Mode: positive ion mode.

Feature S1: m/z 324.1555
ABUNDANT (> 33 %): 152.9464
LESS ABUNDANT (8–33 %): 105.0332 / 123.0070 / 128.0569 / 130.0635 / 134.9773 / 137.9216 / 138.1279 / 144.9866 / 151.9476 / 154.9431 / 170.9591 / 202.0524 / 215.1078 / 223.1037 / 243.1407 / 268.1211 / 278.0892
No annotation. Eluted at 7.8 min.

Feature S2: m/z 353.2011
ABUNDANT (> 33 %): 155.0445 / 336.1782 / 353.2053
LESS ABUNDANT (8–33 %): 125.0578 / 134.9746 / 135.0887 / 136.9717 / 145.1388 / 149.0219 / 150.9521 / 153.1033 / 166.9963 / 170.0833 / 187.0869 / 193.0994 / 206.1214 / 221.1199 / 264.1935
Ion C16H30N2NaO5+, likely [M+Na]+ of C16H30N2O5; structure open. Class: Carboxylic acids and derivatives. This ion alone may not settle the call. Eluted at 7.7 min.
Annotated peaks: 135.0887 C6H12N2Na+; 153.1033 C8H13N2O+; 187.0869 C11H11N2O+; 336.1782 C16H27NNaO5+ (loss of NH3); 353.2053 precursor

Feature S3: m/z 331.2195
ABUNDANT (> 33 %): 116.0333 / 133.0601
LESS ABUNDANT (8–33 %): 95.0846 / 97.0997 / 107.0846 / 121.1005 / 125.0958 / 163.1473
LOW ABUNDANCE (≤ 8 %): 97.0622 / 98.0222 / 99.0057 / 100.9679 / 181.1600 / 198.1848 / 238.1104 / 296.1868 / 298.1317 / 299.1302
Ion C16H31N2O5+, likely [M+H]+ of C16H30N2O5; structure open. Class: Carboxylic acids and derivatives. Eluted at 7.7 min.
Annotated peaks: 95.0846 C7H11+; 97.0997 C7H13+; 98.0222 C4H4NO2+; 99.0057 C4H3O3+; 107.0846 C8H11+; 116.0333 C4H6NO3+; 121.1005 C9H13+; 125.0958 C8H13O+; 133.0601 C4H9N2O3+; 163.1473 C12H19+; 198.1848 C12H24NO+; 296.1868 C16H26NO4+ (loss of H2O + NH3)

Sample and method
Species: Photorhabdus or Xenorhabdus
Mass spectrometer: impact
Preparation in this study: Bacterial cultures grown in two media, extracted with methanol, analysed by LC-MS/MS on a Bruker impact qTOF.
Extract: methanol
Material: bacterial culture extract
Method: Bruker impact qTOF LC-MS/MS
Study: PhotoXeno Thai screen
